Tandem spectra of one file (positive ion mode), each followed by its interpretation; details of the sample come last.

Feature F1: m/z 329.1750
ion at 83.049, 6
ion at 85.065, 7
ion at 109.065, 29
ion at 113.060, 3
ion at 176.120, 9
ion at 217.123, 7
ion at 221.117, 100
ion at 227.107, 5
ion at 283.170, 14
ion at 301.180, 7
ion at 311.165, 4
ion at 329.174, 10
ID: Composition C20H25O4+; not identified further. Elutes at 9.7 min.
Assigned peaks: m/z 83.049 C5H7O+; m/z 85.065 C5H9O+; m/z 109.065 C7H9O+; m/z 217.123 C14H17O2+ (C6H8O2 lost); m/z 221.117 C13H17O3+ (C7H8O lost); m/z 227.107 C15H15O2+ (C5H10O2 lost); m/z 283.170 C19H23O2+ (CH2O2 lost); m/z 301.180 C19H25O3+ (CO lost); m/z 329.174 precursor

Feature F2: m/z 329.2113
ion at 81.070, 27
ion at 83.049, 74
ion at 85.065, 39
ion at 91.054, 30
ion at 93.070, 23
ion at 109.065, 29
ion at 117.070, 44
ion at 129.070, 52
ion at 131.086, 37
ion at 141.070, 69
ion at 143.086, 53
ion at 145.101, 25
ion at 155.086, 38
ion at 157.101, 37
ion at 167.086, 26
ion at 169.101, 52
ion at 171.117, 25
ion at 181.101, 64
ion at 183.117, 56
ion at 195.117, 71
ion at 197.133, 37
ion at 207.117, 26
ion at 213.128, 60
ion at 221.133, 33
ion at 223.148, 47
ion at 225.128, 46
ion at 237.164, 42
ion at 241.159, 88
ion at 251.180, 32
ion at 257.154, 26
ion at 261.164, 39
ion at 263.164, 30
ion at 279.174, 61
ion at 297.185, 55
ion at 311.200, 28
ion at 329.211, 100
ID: Composition C21H29O3+; not identified further. Elutes at 9.8 min.
Assigned peaks: m/z 81.070 C6H9+; m/z 83.049 C5H7O+; m/z 85.065 C5H9O+; m/z 91.054 C7H7+; m/z 93.070 C7H9+; m/z 109.065 C7H9O+; m/z 117.070 C9H9+; m/z 129.070 C10H9+; m/z 131.086 C10H11+ (C11H18O3 lost); m/z 141.070 C11H9+ (C10H20O3 lost); m/z 143.086 C11H11+ (C10H18O3 lost); m/z 145.101 C11H13+ (C10H16O3 lost); m/z 155.086 C12H11+ (C9H18O3 lost); m/z 157.101 C12H13+ (C9H16O3 lost); m/z 167.086 C13H11+ (C8H18O3 lost); m/z 169.101 C13H13+ (C8H16O3 lost); m/z 171.117 C13H15+ (C8H14O3 lost); m/z 181.101 C14H13+ (C7H16O3 lost); m/z 183.117 C14H15+ (C7H14O3 lost); m/z 195.117 C15H15+ (C6H14O3 lost); m/z 197.133 C15H17+ (C6H12O3 lost); m/z 213.128 C15H17O+ (C6H12O2 lost); m/z 223.148 C17H19+ (C4H10O3 lost); m/z 225.128 C16H17O+ (C5H12O2 lost); m/z 237.164 C18H21+ (C3H8O3 lost); m/z 241.159 C17H21O+ (C4H8O2 lost); m/z 251.180 C19H23+ (C2H6O3 lost); m/z 257.154 C17H21O2+ (C4H8O lost); m/z 261.164 C20H21+ (CH8O3 lost); m/z 263.164 C16H23O3+ (C5H6 lost); m/z 279.174 C20H23O+ (CH6O2 lost); m/z 297.185 C20H25O2+ (CH4O lost); m/z 311.200 C21H27O2+ (H2O lost); m/z 329.211 precursor

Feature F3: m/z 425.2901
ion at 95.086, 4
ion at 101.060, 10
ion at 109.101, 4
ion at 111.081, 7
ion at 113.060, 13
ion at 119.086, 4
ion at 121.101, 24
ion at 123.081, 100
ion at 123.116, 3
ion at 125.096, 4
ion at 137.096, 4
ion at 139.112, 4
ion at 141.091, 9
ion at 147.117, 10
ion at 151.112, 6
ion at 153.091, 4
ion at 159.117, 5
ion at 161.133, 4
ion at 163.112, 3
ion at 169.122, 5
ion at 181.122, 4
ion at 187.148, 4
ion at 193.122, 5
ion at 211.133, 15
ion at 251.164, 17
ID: Composition C24H41O6+; not identified further. Elutes at 9.9 min.
Assigned peaks: m/z 95.086 C7H11+; m/z 101.060 C5H9O2+; m/z 109.101 C8H13+; m/z 111.081 C7H11O+; m/z 113.060 C6H9O2+; m/z 119.086 C9H11+; m/z 125.096 C8H13O+; m/z 139.112 C9H15O+; m/z 141.091 C8H13O2+; m/z 147.117 C11H15+; m/z 151.112 C10H15O+; m/z 159.117 C12H15+; m/z 169.122 C10H17O2+; m/z 181.122 C11H17O2+; m/z 193.122 C12H17O2+; m/z 211.133 C12H19O3+; m/z 251.164 C15H23O3+ (C9H18O3 lost)

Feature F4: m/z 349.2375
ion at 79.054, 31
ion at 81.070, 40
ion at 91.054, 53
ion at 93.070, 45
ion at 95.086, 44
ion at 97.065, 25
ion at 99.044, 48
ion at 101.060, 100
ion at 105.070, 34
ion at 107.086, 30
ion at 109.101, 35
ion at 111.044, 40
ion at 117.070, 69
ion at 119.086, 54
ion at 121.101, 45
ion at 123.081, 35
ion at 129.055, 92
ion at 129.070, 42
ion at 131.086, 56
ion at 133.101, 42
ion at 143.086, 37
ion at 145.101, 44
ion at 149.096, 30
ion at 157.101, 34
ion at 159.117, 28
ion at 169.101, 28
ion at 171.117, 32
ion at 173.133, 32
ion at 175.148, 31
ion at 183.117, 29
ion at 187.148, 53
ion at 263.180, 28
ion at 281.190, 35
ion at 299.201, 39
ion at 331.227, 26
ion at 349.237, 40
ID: Composition C21H33O4+; not identified further. Elutes at 9.7 min.
Assigned peaks: m/z 79.054 C6H7+; m/z 81.070 C6H9+; m/z 91.054 C7H7+; m/z 93.070 C7H9+; m/z 95.086 C7H11+; m/z 97.065 C6H9O+; m/z 99.044 C5H7O2+; m/z 101.060 C5H9O2+; m/z 105.070 C8H9+; m/z 107.086 C8H11+; m/z 109.101 C8H13+; m/z 111.044 C6H7O2+; m/z 117.070 C9H9+; m/z 119.086 C9H11+; m/z 129.055 C6H9O3+; m/z 129.070 C10H9+; m/z 131.086 C10H11+; m/z 143.086 C11H11+; m/z 145.101 C11H13+; m/z 149.096 C10H13O+; m/z 157.101 C12H13+ (C9H20O4 lost); m/z 159.117 C12H15+ (C9H18O4 lost); m/z 169.101 C13H13+ (C8H20O4 lost); m/z 171.117 C13H15+ (C8H18O4 lost); m/z 173.133 C13H17+ (C8H16O4 lost); m/z 175.148 C13H19+ (C8H14O4 lost); m/z 183.117 C14H15+ (C7H18O4 lost); m/z 187.148 C14H19+ (C7H14O4 lost); m/z 263.180 C20H23+ (CH10O4 lost); m/z 281.190 C20H25O+ (CH8O3 lost); m/z 299.201 C20H27O2+ (CH6O2 lost); m/z 331.227 C21H31O3+ (H2O lost); m/z 349.237 precursor

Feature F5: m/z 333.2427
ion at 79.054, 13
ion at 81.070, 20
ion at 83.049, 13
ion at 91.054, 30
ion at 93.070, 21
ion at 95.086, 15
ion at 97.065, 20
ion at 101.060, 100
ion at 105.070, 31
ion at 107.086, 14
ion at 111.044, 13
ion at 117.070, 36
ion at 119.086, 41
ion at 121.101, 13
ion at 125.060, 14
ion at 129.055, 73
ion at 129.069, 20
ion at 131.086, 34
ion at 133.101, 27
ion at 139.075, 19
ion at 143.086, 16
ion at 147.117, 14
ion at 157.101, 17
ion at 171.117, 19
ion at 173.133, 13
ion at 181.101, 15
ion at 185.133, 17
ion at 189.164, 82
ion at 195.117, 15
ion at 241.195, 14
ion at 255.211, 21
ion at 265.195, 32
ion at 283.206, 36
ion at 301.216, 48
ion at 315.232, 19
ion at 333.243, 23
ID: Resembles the [M+H-H2O]+ spectrum of PGB1 (CCCCCC(O)C=CC1=C(CCCCCCC(=O)O)C(=O)CC1, m/z 319.2268); the precursor differs by +CH2. That gives C21H33O3+. Treat the relationship as a lead only. Elutes at 9.9 min.
Assigned peaks: m/z 79.054 C6H7+; m/z 81.070 C6H9+; m/z 83.049 C5H7O+; m/z 91.054 C7H7+; m/z 93.070 C7H9+; m/z 95.086 C7H11+; m/z 97.065 C6H9O+; m/z 101.060 C5H9O2+; m/z 105.070 C8H9+; m/z 107.086 C8H11+; m/z 117.070 C9H9+; m/z 119.086 C9H11+; m/z 129.055 C6H9O3+; m/z 129.069 C10H9+; m/z 131.086 C10H11+; m/z 143.086 C11H11+ (C10H22O3 lost); m/z 147.117 C11H15+ (C10H18O3 lost); m/z 157.101 C12H13+ (C9H20O3 lost); m/z 171.117 C13H15+ (C8H18O3 lost); m/z 173.133 C13H17+ (C8H16O3 lost); m/z 181.101 C14H13+ (C7H20O3 lost); m/z 185.133 C14H17+ (C7H16O3 lost); m/z 241.195 C18H25+ (C3H8O3 lost); m/z 255.211 C19H27+ (C2H6O3 lost); m/z 265.195 C20H25+ (CH8O3 lost); m/z 283.206 C20H27O+ (CH6O2 lost); m/z 301.216 C20H29O2+ (CH4O lost); m/z 315.232 C21H31O2+ (H2O lost); m/z 333.243 precursor

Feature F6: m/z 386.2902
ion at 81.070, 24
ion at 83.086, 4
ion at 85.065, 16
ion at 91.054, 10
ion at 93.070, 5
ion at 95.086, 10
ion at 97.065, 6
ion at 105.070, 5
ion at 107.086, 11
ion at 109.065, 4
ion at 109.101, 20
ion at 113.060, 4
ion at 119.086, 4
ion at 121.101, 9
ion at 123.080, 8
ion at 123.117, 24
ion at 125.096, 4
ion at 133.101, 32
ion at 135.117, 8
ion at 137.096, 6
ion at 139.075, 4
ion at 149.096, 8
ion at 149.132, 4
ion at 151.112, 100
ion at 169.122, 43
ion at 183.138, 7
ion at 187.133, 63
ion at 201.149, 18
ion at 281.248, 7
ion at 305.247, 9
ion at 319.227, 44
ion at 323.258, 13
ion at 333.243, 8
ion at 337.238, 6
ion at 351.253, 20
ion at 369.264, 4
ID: Composition C21H40NO5+; not identified further. Elutes at 9.8 min.
Assigned peaks: m/z 81.070 C6H9+; m/z 85.065 C5H9O+; m/z 91.054 C7H7+; m/z 93.070 C7H9+; m/z 95.086 C7H11+; m/z 97.065 C6H9O+; m/z 105.070 C8H9+; m/z 107.086 C8H11+; m/z 109.101 C8H13+; m/z 113.060 C6H9O2+; m/z 123.117 C9H15+; m/z 135.117 C10H15+; m/z 149.096 C10H13O+; m/z 149.132 C11H17+; m/z 151.112 C10H15O+; m/z 169.122 C10H17O2+; m/z 183.138 C11H19O2+; m/z 187.133 C10H19O3+ (C11H21NO2 lost); m/z 201.149 C11H21O3+ (C10H19NO2 lost); m/z 281.248 C18H33O2+ (C3H7NO3 lost); m/z 305.247 C20H33O2+ (CH7NO3 lost); m/z 319.227 C20H31O3+ (CH9NO2 lost); m/z 323.258 C20H35O3+ (CH5NO2 lost); m/z 333.243 C21H33O3+ (2 H2O + NH3 lost); m/z 337.238 C20H33O4+ (CH7NO lost); m/z 351.253 C21H35O4+ (H2O + NH3 lost)

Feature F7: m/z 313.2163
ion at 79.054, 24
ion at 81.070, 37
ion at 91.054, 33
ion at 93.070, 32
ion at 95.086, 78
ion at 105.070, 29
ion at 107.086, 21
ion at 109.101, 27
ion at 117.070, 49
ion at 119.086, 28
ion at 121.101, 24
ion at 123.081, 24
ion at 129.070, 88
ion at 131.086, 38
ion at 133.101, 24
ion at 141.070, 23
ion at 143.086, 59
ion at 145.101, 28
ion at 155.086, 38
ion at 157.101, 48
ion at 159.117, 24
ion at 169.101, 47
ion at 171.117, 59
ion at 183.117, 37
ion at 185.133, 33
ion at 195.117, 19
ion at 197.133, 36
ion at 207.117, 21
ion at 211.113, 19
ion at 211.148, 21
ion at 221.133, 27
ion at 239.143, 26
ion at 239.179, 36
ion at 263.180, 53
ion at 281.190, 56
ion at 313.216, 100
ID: Composition C21H29O2+; not identified further. Elutes at 9.7 min.
Assigned peaks: m/z 79.054 C6H7+; m/z 81.070 C6H9+; m/z 91.054 C7H7+; m/z 93.070 C7H9+; m/z 95.086 C7H11+; m/z 105.070 C8H9+; m/z 107.086 C8H11+; m/z 109.101 C8H13+; m/z 117.070 C9H9+ (C12H20O2 lost); m/z 119.086 C9H11+ (C12H18O2 lost); m/z 129.070 C10H9+ (C11H20O2 lost); m/z 131.086 C10H11+ (C11H18O2 lost); m/z 141.070 C11H9+ (C10H20O2 lost); m/z 143.086 C11H11+ (C10H18O2 lost); m/z 145.101 C11H13+ (C10H16O2 lost); m/z 155.086 C12H11+ (C9H18O2 lost); m/z 157.101 C12H13+ (C9H16O2 lost); m/z 159.117 C12H15+ (C9H14O2 lost); m/z 169.101 C13H13+ (C8H16O2 lost); m/z 171.117 C13H15+ (C8H14O2 lost); m/z 183.117 C14H15+ (C7H14O2 lost); m/z 185.133 C14H17+ (C7H12O2 lost); m/z 195.117 C15H15+ (C6H14O2 lost); m/z 197.133 C15H17+ (C6H12O2 lost); m/z 211.113 C15H15O+ (C6H14O lost); m/z 211.148 C16H19+ (C5H10O2 lost); m/z 239.143 C17H19O+ (C4H10O lost); m/z 239.179 C18H23+ (C3H6O2 lost); m/z 263.180 C20H23+ (CH6O2 lost); m/z 281.190 C20H25O+ (CH4O lost); m/z 313.216 precursor

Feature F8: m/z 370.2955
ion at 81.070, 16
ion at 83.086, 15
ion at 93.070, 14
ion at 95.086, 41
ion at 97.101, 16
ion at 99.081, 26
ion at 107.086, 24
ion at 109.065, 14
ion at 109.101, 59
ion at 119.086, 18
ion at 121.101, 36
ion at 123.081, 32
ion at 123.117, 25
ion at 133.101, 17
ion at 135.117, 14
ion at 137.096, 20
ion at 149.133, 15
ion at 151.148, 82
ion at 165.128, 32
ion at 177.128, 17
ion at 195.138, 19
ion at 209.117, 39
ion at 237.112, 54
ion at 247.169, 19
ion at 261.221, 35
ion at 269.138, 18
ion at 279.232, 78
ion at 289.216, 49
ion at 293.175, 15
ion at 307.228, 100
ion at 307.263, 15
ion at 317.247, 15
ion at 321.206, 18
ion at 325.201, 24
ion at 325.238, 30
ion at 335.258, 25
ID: C21H40NO4+; most likely C21H36O4 as [M+NH4]+. No structure assigned. Elutes at 10.0 min.
Assigned peaks: m/z 81.070 C6H9+; m/z 83.086 C6H11+; m/z 93.070 C7H9+; m/z 95.086 C7H11+; m/z 97.101 C7H13+; m/z 99.081 C6H11O+; m/z 107.086 C8H11+; m/z 109.065 C7H9O+; m/z 109.101 C8H13+; m/z 119.086 C9H11+; m/z 123.117 C9H15+; m/z 135.117 C10H15+; m/z 149.133 C11H17+; m/z 151.148 C11H19+; m/z 165.128 C11H17O+; m/z 177.128 C12H17O+ (C9H23NO3 lost); m/z 195.138 C12H19O2+ (C9H21NO2 lost); m/z 261.221 C18H29O+ (C3H11NO3 lost); m/z 279.232 C18H31O2+ (C3H9NO2 lost); m/z 289.216 C19H29O2+ (C2H11NO2 lost); m/z 307.228 C19H31O3+ (C2H9NO lost); m/z 307.263 C20H35O2+ (CH5NO2 lost); m/z 317.247 C21H33O2+ (2 H2O + NH3 lost); m/z 325.238 C19H33O4+ (C2H7N lost); m/z 335.258 C21H35O3+ (H2O + NH3 lost)

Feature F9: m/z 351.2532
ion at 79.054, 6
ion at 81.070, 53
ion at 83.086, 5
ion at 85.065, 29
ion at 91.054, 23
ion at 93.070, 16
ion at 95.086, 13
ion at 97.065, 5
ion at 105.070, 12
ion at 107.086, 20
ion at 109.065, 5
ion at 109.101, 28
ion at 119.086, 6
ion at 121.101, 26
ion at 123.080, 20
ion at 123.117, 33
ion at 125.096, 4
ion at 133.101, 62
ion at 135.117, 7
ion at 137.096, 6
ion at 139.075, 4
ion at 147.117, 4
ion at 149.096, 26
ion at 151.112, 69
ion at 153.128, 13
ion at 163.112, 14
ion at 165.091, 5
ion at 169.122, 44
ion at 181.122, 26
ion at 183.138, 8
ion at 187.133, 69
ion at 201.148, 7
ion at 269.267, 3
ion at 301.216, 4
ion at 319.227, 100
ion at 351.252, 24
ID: Composition C21H35O4+; not identified further. Elutes at 9.8 min.
Assigned peaks: m/z 79.054 C6H7+; m/z 81.070 C6H9+; m/z 83.086 C6H11+; m/z 85.065 C5H9O+; m/z 91.054 C7H7+; m/z 93.070 C7H9+; m/z 95.086 C7H11+; m/z 97.065 C6H9O+; m/z 105.070 C8H9+; m/z 107.086 C8H11+; m/z 109.065 C7H9O+; m/z 109.101 C8H13+; m/z 119.086 C9H11+; m/z 123.117 C9H15+; m/z 125.096 C8H13O+; m/z 135.117 C10H15+; m/z 149.096 C10H13O+; m/z 151.112 C10H15O+; m/z 153.128 C10H17O+ (C11H18O3 lost); m/z 163.112 C11H15O+ (C10H20O3 lost); m/z 165.091 C10H13O2+ (C11H22O2 lost); m/z 169.122 C10H17O2+ (C11H18O2 lost); m/z 181.122 C11H17O2+ (C10H18O2 lost); m/z 183.138 C11H19O2+ (C10H16O2 lost); m/z 187.133 C10H19O3+ (C11H16O lost); m/z 201.148 C11H21O3+ (C10H14O lost); m/z 319.227 C20H31O3+ (CH4O lost); m/z 351.252 precursor

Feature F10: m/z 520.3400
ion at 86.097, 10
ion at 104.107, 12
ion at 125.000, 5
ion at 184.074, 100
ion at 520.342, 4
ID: [M+H]+ of LPC 18:2, C26H50NO7P (rule-based lipid annotation). Elutes at 9.8 min.
Assigned peaks: m/z 86.097 C5H12N+; m/z 104.107 C5H14NO+; m/z 125.000 C2H6O4P+; m/z 184.074 C5H15NO4P+; m/z 520.342 precursor

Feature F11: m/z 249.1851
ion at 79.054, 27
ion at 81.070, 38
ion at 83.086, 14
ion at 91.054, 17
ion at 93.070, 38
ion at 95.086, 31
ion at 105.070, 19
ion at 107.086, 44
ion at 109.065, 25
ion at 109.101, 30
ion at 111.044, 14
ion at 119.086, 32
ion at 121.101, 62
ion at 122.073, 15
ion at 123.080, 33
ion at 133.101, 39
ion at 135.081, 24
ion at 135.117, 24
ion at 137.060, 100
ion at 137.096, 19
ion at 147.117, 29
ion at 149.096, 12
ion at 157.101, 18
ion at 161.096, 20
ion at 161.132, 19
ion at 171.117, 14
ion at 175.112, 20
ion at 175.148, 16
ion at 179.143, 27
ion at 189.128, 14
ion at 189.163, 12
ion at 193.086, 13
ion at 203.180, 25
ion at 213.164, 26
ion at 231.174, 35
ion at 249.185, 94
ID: Composition C16H25O2+; not identified further. Elutes at 9.8 min.
Assigned peaks: m/z 79.054 C6H7+ (C10H18O2 lost); m/z 81.070 C6H9+ (C10H16O2 lost); m/z 83.086 C6H11+ (C10H14O2 lost); m/z 91.054 C7H7+ (C9H18O2 lost); m/z 93.070 C7H9+ (C9H16O2 lost); m/z 95.086 C7H11+ (C9H14O2 lost); m/z 105.070 C8H9+ (C8H16O2 lost); m/z 107.086 C8H11+ (C8H14O2 lost); m/z 109.065 C7H9O+ (C9H16O lost); m/z 109.101 C8H13+ (C8H12O2 lost); m/z 111.044 C6H7O2+ (C10H18 lost); m/z 119.086 C9H11+ (C7H14O2 lost); m/z 122.073 C8H10O+•; m/z 135.081 C9H11O+ (C7H14O lost); m/z 135.117 C10H15+ (C6H10O2 lost); m/z 137.060 C8H9O2+ (C8H16 lost); m/z 147.117 C11H15+ (C5H10O2 lost); m/z 149.096 C10H13O+ (C6H12O lost); m/z 161.096 C11H13O+ (C5H12O lost); m/z 161.132 C12H17+ (C4H8O2 lost); m/z 171.117 C13H15+ (C3H10O2 lost); m/z 175.112 C12H15O+ (C4H10O lost); m/z 175.148 C13H19+ (C3H6O2 lost); m/z 179.143 C12H19O+ (C4H6O lost); m/z 189.128 C13H17O+ (C3H8O lost); m/z 189.163 C14H21+ (C2H4O2 lost); m/z 203.180 C15H23+ (CH2O2 lost); m/z 213.164 C16H21+ (2 H2O lost); m/z 231.174 C16H23O+ (H2O lost); m/z 249.185 precursor

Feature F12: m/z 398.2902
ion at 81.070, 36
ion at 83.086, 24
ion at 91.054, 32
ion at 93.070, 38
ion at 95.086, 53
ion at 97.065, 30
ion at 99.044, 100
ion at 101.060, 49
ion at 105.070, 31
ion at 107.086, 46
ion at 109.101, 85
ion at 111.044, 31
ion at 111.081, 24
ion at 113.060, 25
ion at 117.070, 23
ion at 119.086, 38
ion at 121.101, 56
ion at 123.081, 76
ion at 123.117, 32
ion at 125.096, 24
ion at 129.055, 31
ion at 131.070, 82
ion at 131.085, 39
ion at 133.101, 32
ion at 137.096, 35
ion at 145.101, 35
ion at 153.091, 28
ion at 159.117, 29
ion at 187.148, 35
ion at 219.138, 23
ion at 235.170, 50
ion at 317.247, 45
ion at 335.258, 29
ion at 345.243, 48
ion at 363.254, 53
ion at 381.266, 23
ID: C22H40NO5+; most likely C22H36O5 as [M+NH4]+. No structure assigned. Elutes at 9.9 min.
Assigned peaks: m/z 81.070 C6H9+; m/z 83.086 C6H11+; m/z 91.054 C7H7+; m/z 93.070 C7H9+; m/z 95.086 C7H11+; m/z 97.065 C6H9O+; m/z 99.044 C5H7O2+; m/z 101.060 C5H9O2+; m/z 105.070 C8H9+; m/z 107.086 C8H11+; m/z 109.101 C8H13+; m/z 111.044 C6H7O2+; m/z 111.081 C7H11O+; m/z 113.060 C6H9O2+; m/z 117.070 C9H9+; m/z 119.086 C9H11+; m/z 123.117 C9H15+; m/z 125.096 C8H13O+; m/z 129.055 C6H9O3+; m/z 131.070 C6H11O3+; m/z 131.085 C10H11+; m/z 145.101 C11H13+; m/z 153.091 C9H13O2+; m/z 159.117 C12H15+; m/z 187.148 C14H19+; m/z 235.170 C15H23O2+ (C7H17NO3 lost); m/z 317.247 C21H33O2+ (CH7NO3 lost); m/z 335.258 C21H35O3+ (CH5NO2 lost); m/z 345.243 C22H33O3+ (2 H2O + NH3 lost); m/z 363.254 C22H35O4+ (H2O + NH3 lost)

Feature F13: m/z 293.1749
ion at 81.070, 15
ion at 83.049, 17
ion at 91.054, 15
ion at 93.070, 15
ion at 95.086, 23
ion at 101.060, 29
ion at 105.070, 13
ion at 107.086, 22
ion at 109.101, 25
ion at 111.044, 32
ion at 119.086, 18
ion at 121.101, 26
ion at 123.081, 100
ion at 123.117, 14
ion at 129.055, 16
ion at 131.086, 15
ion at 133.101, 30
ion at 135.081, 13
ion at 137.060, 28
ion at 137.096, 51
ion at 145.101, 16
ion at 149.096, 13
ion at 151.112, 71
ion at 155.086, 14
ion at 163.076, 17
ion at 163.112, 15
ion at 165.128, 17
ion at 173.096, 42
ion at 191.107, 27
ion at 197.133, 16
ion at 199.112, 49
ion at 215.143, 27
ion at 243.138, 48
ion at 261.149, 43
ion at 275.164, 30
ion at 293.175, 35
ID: Composition C17H25O4+; not identified further. Elutes at 9.7 min.
Assigned peaks: m/z 81.070 C6H9+; m/z 83.049 C5H7O+; m/z 91.054 C7H7+; m/z 93.070 C7H9+; m/z 95.086 C7H11+ (C10H14O4 lost); m/z 101.060 C5H9O2+ (C12H16O2 lost); m/z 105.070 C8H9+ (C9H16O4 lost); m/z 107.086 C8H11+ (C9H14O4 lost); m/z 109.101 C8H13+ (C9H12O4 lost); m/z 111.044 C6H7O2+ (C11H18O2 lost); m/z 119.086 C9H11+ (C8H14O4 lost); m/z 123.117 C9H15+ (C8H10O4 lost); m/z 129.055 C6H9O3+ (C11H16O lost); m/z 131.086 C10H11+ (C7H14O4 lost); m/z 135.081 C9H11O+ (C8H14O3 lost); m/z 137.060 C8H9O2+ (C9H16O2 lost); m/z 145.101 C11H13+ (C6H12O4 lost); m/z 149.096 C10H13O+ (C7H12O3 lost); m/z 151.112 C10H15O+ (C7H10O3 lost); m/z 155.086 C12H11+ (C5H14O4 lost); m/z 163.076 C10H11O2+ (C7H14O2 lost); m/z 163.112 C11H15O+ (C6H10O3 lost); m/z 165.128 C11H17O+ (C6H8O3 lost); m/z 173.096 C12H13O+ (C5H12O3 lost); m/z 191.107 C12H15O2+ (C5H10O2 lost); m/z 197.133 C15H17+ (C2H8O4 lost); m/z 199.112 C14H15O+ (C3H10O3 lost); m/z 215.143 C15H19O+ (C2H6O3 lost); m/z 243.138 C16H19O2+ (CH6O2 lost); m/z 261.149 C16H21O3+ (CH4O lost); m/z 275.164 C17H23O3+ (H2O lost); m/z 293.175 precursor

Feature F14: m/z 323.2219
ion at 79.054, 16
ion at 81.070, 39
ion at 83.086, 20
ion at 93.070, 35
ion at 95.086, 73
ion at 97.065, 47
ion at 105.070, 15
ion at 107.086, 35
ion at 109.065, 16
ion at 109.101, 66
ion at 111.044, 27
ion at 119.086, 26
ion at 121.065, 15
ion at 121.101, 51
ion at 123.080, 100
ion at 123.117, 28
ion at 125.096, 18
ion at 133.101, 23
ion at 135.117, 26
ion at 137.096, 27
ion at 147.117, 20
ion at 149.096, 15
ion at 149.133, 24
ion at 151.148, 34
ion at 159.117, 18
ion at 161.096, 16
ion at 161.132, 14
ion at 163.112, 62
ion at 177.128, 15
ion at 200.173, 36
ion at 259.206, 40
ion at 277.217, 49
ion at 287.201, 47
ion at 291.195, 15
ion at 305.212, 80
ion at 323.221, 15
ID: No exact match. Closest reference: a known compound, CC1=C(CCC(C)CC(=O)O)C2(C)CCCC(C)(C)C2C(=O)C1 ([M+H]+ 321.2424), shifted by +1.9793 (+O -CH2). That gives C19H30O4 ([M+H]+). The formula is firmer than the structure. Elutes at 9.8 min.
Assigned peaks: m/z 79.054 C6H7+; m/z 81.070 C6H9+; m/z 83.086 C6H11+; m/z 93.070 C7H9+; m/z 95.086 C7H11+; m/z 97.065 C6H9O+; m/z 105.070 C8H9+; m/z 107.086 C8H11+; m/z 109.065 C7H9O+; m/z 109.101 C8H13+; m/z 111.044 C6H7O2+; m/z 119.086 C9H11+; m/z 121.065 C8H9O+; m/z 123.117 C9H15+; m/z 125.096 C8H13O+ (C11H18O3 lost); m/z 135.117 C10H15+ (C9H16O4 lost); m/z 147.117 C11H15+ (C8H16O4 lost); m/z 149.096 C10H13O+ (C9H18O3 lost); m/z 149.133 C11H17+ (C8H14O4 lost); m/z 159.117 C12H15+ (C7H16O4 lost); m/z 161.096 C11H13O+ (C8H18O3 lost); m/z 161.132 C12H17+ (C7H14O4 lost); m/z 163.112 C11H15O+ (C8H16O3 lost); m/z 177.128 C12H17O+ (C7H14O3 lost); m/z 259.206 C18H27O+ (CH2O2 + H2O lost); m/z 277.217 C18H29O2+ (CH2O2 lost); m/z 287.201 C19H27O2+ (2 H2O lost); m/z 305.212 C19H29O3+ (H2O lost); m/z 323.221 precursor

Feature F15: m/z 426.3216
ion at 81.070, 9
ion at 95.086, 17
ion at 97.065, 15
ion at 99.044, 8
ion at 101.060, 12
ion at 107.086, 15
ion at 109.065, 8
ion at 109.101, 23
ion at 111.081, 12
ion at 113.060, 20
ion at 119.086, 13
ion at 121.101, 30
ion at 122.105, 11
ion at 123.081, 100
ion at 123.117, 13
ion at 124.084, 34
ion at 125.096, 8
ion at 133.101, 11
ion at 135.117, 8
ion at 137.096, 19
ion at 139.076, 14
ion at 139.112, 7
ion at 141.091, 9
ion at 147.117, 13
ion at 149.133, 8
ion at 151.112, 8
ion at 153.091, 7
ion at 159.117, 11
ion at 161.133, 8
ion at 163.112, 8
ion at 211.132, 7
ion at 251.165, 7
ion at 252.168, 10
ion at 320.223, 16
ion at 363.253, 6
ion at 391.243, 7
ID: C24H44NO5+; most likely C24H40O5 as [M+NH4]+. No structure assigned. Elutes at 9.8 min.
Assigned peaks: m/z 81.070 C6H9+; m/z 95.086 C7H11+; m/z 97.065 C6H9O+; m/z 99.044 C5H7O2+; m/z 101.060 C5H9O2+; m/z 107.086 C8H11+; m/z 109.065 C7H9O+; m/z 109.101 C8H13+; m/z 111.081 C7H11O+; m/z 113.060 C6H9O2+; m/z 119.086 C9H11+; m/z 123.117 C9H15+; m/z 125.096 C8H13O+; m/z 135.117 C10H15+; m/z 139.076 C8H11O2+; m/z 139.112 C9H15O+; m/z 141.091 C8H13O2+; m/z 147.117 C11H15+; m/z 149.133 C11H17+; m/z 151.112 C10H15O+; m/z 153.091 C9H13O2+; m/z 159.117 C12H15+; m/z 161.133 C12H17+; m/z 163.112 C11H15O+; m/z 211.132 C12H19O3+; m/z 251.165 C15H23O3+ (C9H21NO2 lost); m/z 363.253 C22H35O4+ (C2H9NO lost)

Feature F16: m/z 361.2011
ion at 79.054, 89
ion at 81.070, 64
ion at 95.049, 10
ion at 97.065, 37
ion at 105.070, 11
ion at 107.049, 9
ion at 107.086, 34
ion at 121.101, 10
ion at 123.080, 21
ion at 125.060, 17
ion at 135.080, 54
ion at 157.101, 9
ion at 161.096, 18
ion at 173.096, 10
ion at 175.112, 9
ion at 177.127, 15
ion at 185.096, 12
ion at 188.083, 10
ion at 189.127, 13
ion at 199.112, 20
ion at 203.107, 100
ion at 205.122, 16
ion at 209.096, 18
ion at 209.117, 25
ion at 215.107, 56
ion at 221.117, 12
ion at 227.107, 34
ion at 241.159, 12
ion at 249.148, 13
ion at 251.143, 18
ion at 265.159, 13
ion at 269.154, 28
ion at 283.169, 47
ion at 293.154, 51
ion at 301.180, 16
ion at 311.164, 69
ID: Composition C21H29O5+; not identified further. Elutes at 9.8 min.
Assigned peaks: m/z 79.054 C6H7+; m/z 81.070 C6H9+; m/z 95.049 C6H7O+; m/z 97.065 C6H9O+; m/z 105.070 C8H9+; m/z 107.049 C7H7O+; m/z 107.086 C8H11+; m/z 125.060 C7H9O2+; m/z 135.080 C9H11O+; m/z 157.101 C12H13+; m/z 161.096 C11H13O+; m/z 173.096 C12H13O+ (C9H16O4 lost); m/z 175.112 C12H15O+ (C9H14O4 lost); m/z 177.127 C12H17O+ (C9H12O4 lost); m/z 185.096 C13H13O+ (C8H16O4 lost); m/z 188.083 C12H12O2+•; m/z 189.127 C13H17O+ (C8H12O4 lost); m/z 199.112 C14H15O+ (C7H14O4 lost); m/z 203.107 C13H15O2+ (C8H14O3 lost); m/z 205.122 C13H17O2+ (C8H12O3 lost); m/z 209.117 C12H17O3+ (C9H12O2 lost); m/z 215.107 C14H15O2+ (C7H14O3 lost); m/z 221.117 C13H17O3+ (C8H12O2 lost); m/z 227.107 C15H15O2+ (C6H14O3 lost); m/z 241.159 C17H21O+ (C4H8O4 lost); m/z 249.148 C15H21O3+ (C6H8O2 lost); m/z 251.143 C18H19O+ (C3H10O4 lost); m/z 265.159 C19H21O+ (C2H8O4 lost); m/z 269.154 C18H21O2+ (C3H8O3 lost); m/z 283.169 C19H23O2+ (C2H6O3 lost); m/z 293.154 C20H21O2+ (CH8O3 lost); m/z 301.180 C19H25O3+ (C2H4O2 lost); m/z 311.164 C20H23O3+ (CH6O2 lost)

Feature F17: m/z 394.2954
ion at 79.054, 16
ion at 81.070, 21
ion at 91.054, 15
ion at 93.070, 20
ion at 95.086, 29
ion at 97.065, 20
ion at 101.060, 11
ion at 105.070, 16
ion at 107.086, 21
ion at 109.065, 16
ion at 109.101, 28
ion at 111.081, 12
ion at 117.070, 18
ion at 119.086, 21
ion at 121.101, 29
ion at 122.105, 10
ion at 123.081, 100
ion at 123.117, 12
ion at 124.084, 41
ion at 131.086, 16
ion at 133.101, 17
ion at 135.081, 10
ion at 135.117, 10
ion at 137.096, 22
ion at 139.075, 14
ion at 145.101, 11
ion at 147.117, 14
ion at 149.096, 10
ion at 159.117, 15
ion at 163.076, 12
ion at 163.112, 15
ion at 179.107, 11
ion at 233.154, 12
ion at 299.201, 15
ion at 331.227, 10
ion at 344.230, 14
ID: Composition C23H40NO4+; not identified further. Elutes at 10.0 min.
Assigned peaks: m/z 79.054 C6H7+; m/z 81.070 C6H9+; m/z 91.054 C7H7+; m/z 93.070 C7H9+; m/z 95.086 C7H11+; m/z 97.065 C6H9O+; m/z 101.060 C5H9O2+; m/z 105.070 C8H9+; m/z 107.086 C8H11+; m/z 109.065 C7H9O+; m/z 109.101 C8H13+; m/z 111.081 C7H11O+; m/z 117.070 C9H9+; m/z 119.086 C9H11+; m/z 123.117 C9H15+; m/z 131.086 C10H11+; m/z 135.081 C9H11O+; m/z 135.117 C10H15+; m/z 139.075 C8H11O2+; m/z 145.101 C11H13+; m/z 147.117 C11H15+; m/z 149.096 C10H13O+; m/z 159.117 C12H15+; m/z 163.076 C10H11O2+; m/z 163.112 C11H15O+; m/z 179.107 C11H15O2+; m/z 233.154 C15H21O2+ (C8H19NO2 lost); m/z 299.201 C20H27O2+ (C3H13NO2 lost); m/z 331.227 C21H31O3+ (C2H9NO lost)

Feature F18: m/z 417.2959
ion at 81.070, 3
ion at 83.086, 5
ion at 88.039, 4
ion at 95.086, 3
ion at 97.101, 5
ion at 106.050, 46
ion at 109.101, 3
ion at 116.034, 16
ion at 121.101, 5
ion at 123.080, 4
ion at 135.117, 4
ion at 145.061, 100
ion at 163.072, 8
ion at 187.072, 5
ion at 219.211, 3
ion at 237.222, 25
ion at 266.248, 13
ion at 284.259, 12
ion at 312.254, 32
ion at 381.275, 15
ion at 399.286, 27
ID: C21H41N2O6+; most likely C21H40N2O6 as [M+H]+. No structure assigned. Class: Carboxylic acids and derivatives. Elutes at 9.9 min.
Assigned peaks: m/z 83.086 C6H11+; m/z 88.039 C3H6NO2+; m/z 97.101 C7H13+; m/z 106.050 C3H8NO3+; m/z 116.034 C4H6NO3+; m/z 145.061 C5H9N2O3+; m/z 163.072 C5H11N2O4+; m/z 187.072 C7H11N2O4+; m/z 237.222 C16H29O+ (C5H12N2O5 lost); m/z 266.248 C17H32NO+ (C4H9NO5 lost); m/z 284.259 C17H34NO2+ (C4H7NO4 lost); m/z 312.254 C18H34NO3+ (C3H7NO3 lost); m/z 381.275 C21H37N2O4+ (2 H2O lost); m/z 399.286 C21H39N2O5+ (H2O lost)
Possible structures for C21H40N2O6 [M+H]+ (probability): CCCCCCCCCCCCCC(O)CC(=O)NCC(=O)NC(CO)C(=O)O (in silico): 0.15; CC(C)CCCCCCCCCCC(O)CC(=O)NCC(=O)NC(CO)C(=O)O (in silico): 0.06; something else: 0.79

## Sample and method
Species: Pseudo-nitzschia cuspidata
Mass spectrometer: Q Exactive
Study design: Cultures of the diatom Pseudo-nitzschia cuspidata treated with jasmonic acid were analysed by LC-MS on a Q Exactive, alongside domoic acid and related standards, blanks and QC runs.
Sample: treatment: jasmonic acid; method: Q Exactive
Data set: 220420 PcuspJA EnvMetabOrbi
